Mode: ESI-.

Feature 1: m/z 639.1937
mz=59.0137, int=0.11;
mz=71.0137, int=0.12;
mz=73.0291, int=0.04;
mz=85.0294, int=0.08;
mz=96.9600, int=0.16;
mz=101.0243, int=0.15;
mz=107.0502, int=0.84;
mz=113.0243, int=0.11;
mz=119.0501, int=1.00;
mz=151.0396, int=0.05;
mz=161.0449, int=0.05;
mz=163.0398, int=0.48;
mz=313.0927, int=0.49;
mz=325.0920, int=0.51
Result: The ion is C29H35O16-. CE 27.5.

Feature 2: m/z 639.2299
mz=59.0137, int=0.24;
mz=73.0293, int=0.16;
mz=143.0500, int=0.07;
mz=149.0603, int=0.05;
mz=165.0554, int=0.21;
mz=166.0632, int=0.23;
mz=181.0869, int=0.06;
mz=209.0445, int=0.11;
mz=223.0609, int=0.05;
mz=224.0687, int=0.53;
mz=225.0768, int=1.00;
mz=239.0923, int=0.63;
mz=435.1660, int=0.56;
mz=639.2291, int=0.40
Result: C30H39O15-; most likely C30H40O15 as [M-H]-. No structure assigned. CE 27.5.

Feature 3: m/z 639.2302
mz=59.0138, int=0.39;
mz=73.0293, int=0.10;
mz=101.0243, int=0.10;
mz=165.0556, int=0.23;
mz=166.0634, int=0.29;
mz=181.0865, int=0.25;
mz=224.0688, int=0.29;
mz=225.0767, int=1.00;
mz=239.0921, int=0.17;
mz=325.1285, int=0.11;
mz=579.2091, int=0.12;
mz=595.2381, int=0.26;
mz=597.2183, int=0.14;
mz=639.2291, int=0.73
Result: The ion is C30H39O15-. CE 27.5.

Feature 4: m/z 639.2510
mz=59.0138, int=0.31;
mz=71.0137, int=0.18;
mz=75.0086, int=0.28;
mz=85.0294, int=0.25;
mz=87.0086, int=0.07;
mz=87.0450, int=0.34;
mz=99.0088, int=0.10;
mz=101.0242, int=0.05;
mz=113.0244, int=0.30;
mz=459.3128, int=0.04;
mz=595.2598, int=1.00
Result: The ion is C27H43O17-. CE 27.5.

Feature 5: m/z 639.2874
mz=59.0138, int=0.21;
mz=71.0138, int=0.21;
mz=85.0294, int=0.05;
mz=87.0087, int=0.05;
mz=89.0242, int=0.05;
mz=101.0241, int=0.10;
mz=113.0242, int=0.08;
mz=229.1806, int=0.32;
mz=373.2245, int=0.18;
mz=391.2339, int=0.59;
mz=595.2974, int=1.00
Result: The ion is C28H47O16-. Likely class: Prenol lipids. CE 27.5.

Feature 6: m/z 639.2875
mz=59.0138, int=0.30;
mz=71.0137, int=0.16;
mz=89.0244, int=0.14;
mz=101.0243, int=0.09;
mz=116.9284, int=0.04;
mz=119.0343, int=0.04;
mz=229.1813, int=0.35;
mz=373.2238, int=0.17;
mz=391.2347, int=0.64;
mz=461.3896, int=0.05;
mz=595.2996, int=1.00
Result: The ion is C28H47O16-. CE 27.5.

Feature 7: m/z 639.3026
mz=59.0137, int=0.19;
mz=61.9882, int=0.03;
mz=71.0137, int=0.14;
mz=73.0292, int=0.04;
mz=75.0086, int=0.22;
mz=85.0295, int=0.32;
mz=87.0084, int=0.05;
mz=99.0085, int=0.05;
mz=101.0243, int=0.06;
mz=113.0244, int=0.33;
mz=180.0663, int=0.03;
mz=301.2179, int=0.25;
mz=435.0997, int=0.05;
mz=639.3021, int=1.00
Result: C32H47O13-; most likely C32H48O13 as [M-H]-. No structure assigned. Likely class: Prenol lipids. CE 27.5.
Possible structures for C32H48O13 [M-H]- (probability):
- CC(C)c1cc2c(cc1OC1OC(CO)C(O)C(O)C1OC1OC(C(=O)O)C(O)C(O)C1O)C1(C)CCC(O)C(C)(C)C1CC2 (in silico) 0.12
- something else 0.88

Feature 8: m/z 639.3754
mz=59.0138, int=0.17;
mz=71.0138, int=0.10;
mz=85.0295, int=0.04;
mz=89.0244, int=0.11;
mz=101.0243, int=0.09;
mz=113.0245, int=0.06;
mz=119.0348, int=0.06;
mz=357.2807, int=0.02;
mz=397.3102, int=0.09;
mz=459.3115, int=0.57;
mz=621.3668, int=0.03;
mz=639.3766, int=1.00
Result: The ion is C34H55O11-. Likely class: Steroids and steroid derivatives. CE 27.5.

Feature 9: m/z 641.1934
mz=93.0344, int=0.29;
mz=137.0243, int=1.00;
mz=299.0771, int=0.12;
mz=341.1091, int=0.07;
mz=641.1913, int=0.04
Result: Precursor ion composition C25H37O19-; no structure assigned. CE 27.5.

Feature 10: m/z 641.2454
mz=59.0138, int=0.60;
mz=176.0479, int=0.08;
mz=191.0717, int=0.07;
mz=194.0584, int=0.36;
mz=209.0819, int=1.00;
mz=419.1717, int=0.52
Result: C30H41O15-; most likely C28H38O13 as [M+CH3COO]-. No structure assigned. CE 27.5.
Possible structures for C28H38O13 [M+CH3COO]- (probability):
- COc1cc(C=CCO)cc(OC)c1OC(C)C(O)c1cc(OC)c(OC2OC(CO)C(O)C(O)C2O)c(OC)c1 0.22
- COc1cc(C=CCO)cc(OC)c1OC(CO)Cc1cc(OC)c(OC2OC(CO)C(O)C(O)C2O)c(OC)c1 (in silico) 0.09
- something else 0.69

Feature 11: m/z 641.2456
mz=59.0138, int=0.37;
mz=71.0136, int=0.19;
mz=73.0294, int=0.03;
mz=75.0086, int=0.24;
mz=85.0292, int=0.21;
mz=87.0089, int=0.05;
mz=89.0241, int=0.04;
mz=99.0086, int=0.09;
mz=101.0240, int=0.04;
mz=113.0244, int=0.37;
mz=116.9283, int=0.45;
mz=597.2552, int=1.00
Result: The ion is C30H41O15-. CE 27.5.

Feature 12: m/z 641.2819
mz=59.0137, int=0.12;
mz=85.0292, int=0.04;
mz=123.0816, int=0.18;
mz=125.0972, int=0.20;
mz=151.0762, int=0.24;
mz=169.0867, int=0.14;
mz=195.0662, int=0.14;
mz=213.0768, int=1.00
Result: Ion formula probably C31H45O14-. CE 27.5.

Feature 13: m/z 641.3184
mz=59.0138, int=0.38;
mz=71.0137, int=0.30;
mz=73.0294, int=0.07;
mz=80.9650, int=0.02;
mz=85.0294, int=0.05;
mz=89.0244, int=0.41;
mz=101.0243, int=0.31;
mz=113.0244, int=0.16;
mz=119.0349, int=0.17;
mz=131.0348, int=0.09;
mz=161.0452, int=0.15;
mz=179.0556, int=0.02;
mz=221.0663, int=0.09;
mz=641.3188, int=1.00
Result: C32H49O13-; most likely C32H50O13 as [M-H]-. No structure assigned. CE 27.5.
Possible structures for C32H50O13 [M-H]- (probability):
- Steviolbioside, C=C1CC23CCC4C(C)(C(=O)O)CCCC4(C)C2CCC1(OC1OC(CO)C(O)C(O)C1OC1OC(CO)C(O)C(O)C1O)C3 0.10
- C=C1CC2C3CC4C(CCCC4(C)C(=O)O)C2C(C)CC1(OC1OC(CO)C(O)C(O)C1OC1OC(CO)C(O)C(O)C1O)C3 0.04
- something else 0.86

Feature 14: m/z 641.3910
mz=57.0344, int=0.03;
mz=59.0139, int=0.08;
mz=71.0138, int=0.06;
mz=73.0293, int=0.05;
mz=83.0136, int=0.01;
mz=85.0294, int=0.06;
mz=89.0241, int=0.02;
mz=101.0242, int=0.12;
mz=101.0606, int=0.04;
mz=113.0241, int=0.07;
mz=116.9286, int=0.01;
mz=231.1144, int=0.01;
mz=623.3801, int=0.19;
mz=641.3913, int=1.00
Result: C34H57O11-; most likely C34H58O11 as [M-H]-. No structure assigned. CE 27.5.
Possible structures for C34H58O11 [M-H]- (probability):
- COC1C(OC2C=C3C(O)CC4(O)C(CCC5(C)C(C(C)CCC(O)(CO)C(C)C)C(O)C(O)C54)C3(C)CC2)OCC(O)C1O 0.09
- brassinolide-23-O-glucoside, CC(C)C(C)C(OC1OC(CO)C(O)C(O)C1O)C(O)C(C)C1CCC2C3COC(=O)C4CC(O)C(O)CC4(C)C3CCC12C 0.04
- CC(COC1OC(CO)C(O)C(O)C1O)C(C)C(O)C(O)C(C)C1CCC2C3CC(=O)C4CC(O)C(O)CC4(C)C3CCC12C 0.04
- COC1(CCC(C)COC2OC(CO)C(O)C(O)C2O)OC2CC3C4CCC5CC(O)CC(O)C5(C)C4C(O)CC3(C)C2C1C 0.04
- something else 0.79

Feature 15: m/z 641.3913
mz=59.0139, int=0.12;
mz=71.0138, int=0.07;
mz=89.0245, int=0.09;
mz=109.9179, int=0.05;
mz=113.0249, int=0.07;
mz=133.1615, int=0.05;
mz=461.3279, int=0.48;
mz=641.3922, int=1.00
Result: C34H57O11-; most likely C34H58O11 as [M-H]-. No structure assigned. CE 27.5.

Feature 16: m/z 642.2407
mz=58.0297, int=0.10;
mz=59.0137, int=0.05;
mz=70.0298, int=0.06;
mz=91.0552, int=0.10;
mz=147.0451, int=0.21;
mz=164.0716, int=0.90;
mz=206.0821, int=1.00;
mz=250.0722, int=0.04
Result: Ion C29H40NO15-; neutral C29H41NO15, RDBE 10; structure open. CE 27.5.

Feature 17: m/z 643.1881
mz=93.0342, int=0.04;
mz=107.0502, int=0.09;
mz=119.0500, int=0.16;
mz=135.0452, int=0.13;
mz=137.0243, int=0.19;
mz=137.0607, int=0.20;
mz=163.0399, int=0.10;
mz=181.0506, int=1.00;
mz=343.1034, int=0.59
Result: C28H35O17-; most likely C28H36O17 as [M-H]-. No structure assigned. CE 27.5.

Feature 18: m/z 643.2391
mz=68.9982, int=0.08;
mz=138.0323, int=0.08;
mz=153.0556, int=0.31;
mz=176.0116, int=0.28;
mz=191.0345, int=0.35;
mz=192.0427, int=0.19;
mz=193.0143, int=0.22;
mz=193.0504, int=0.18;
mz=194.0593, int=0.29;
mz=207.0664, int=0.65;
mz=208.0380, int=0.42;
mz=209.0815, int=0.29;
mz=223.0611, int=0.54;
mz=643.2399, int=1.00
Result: C33H39O13-; most likely C33H40O13 as [M-H]-. No structure assigned. Likely class: Furanoid lignans. CE 27.5.

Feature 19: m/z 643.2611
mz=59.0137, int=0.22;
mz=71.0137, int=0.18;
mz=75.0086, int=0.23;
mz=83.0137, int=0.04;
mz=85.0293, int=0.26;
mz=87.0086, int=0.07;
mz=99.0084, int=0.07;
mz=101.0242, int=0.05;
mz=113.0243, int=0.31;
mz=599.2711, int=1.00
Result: C30H43O15-; most likely C30H44O15 as [M-H]-. No structure assigned. CE 27.5.

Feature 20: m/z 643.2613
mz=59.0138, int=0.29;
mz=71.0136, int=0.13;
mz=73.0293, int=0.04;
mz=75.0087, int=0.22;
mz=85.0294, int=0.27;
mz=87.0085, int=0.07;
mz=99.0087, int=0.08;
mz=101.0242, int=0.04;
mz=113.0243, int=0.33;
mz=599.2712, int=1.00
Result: C30H43O15-; most likely C30H44O15 as [M-H]-. No structure assigned. CE 27.5.

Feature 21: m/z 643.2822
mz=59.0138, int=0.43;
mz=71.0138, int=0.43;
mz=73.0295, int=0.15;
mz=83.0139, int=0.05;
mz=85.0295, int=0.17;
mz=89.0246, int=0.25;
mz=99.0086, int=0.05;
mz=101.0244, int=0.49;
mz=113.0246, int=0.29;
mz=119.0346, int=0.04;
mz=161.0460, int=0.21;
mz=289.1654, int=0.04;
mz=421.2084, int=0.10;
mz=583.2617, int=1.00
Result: The ion is C27H47O17-. CE 27.5.

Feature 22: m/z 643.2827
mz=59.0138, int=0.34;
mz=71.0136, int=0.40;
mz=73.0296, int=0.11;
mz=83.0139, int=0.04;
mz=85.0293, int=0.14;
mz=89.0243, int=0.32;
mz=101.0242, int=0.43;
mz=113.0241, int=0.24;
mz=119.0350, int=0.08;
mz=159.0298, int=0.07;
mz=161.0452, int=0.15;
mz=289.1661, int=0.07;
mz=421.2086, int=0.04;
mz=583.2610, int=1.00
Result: The ion is C27H47O17-. CE 27.5.

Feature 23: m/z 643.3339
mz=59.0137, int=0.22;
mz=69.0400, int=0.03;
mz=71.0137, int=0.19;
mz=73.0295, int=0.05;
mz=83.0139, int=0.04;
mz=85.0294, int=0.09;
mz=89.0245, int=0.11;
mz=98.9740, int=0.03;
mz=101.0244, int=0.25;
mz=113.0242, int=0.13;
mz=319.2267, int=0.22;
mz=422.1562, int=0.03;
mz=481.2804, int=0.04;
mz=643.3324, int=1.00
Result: C32H51O13-; most likely C32H52O13 as [M-H]-. No structure assigned. CE 27.5.

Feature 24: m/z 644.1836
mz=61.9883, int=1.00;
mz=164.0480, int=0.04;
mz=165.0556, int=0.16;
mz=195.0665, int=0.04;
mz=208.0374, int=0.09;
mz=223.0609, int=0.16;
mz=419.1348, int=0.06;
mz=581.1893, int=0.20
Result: Level 4: C27H34NO17-. CE 27.5.

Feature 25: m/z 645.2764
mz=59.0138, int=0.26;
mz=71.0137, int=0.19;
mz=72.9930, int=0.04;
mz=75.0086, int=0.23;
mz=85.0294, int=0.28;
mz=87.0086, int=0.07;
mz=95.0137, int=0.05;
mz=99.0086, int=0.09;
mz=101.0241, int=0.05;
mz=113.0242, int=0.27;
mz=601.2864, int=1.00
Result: C30H45O15- fits the precursor and fragments; [M-H]- of C30H46O15. Structure not assigned. CE 27.5.

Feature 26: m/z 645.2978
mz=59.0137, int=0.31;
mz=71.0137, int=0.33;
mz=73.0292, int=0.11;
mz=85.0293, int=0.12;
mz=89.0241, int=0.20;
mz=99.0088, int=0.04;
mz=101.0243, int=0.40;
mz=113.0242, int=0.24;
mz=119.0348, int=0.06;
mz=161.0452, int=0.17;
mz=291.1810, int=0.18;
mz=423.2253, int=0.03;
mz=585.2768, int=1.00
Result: C27H49O17- fits the precursor and fragments; [M+HCOO]- of C26H48O15. Structure not assigned. CE 27.5.

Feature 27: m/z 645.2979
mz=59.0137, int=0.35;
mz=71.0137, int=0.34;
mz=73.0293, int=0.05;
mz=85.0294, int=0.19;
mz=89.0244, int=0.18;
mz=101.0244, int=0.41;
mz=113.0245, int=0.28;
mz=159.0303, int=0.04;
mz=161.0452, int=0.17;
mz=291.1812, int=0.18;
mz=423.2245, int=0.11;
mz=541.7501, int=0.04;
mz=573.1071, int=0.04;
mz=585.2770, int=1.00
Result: Formula only (level 4): ion C27H49O17-; adduct uncertain. CE 27.5.

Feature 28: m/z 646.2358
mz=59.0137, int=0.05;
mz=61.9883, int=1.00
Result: Level 4: C28H40NO16-. CE 27.5.

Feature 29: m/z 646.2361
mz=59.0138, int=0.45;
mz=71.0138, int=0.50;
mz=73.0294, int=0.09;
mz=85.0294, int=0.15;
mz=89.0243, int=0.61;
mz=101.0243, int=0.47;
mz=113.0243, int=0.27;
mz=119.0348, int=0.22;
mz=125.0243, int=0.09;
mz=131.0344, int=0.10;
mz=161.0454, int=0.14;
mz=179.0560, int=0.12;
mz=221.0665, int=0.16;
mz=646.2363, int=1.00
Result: Ion formula probably C28H40NO16-. CE 27.5.

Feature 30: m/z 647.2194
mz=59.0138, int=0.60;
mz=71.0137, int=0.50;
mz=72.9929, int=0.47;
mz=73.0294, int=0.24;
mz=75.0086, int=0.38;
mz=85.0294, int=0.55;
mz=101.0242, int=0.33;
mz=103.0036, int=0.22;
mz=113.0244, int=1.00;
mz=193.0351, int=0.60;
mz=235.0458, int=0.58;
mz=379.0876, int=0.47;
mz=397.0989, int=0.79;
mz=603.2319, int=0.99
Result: The ion is C28H39O17-. CE 27.5.

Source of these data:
Species named by the depositors: Selaginella moellendorffii
Mass spectrometer: Q Exactive
Project: Reference metabolome of Selaginella moellendorffii, several tissues, redundant spectra removed
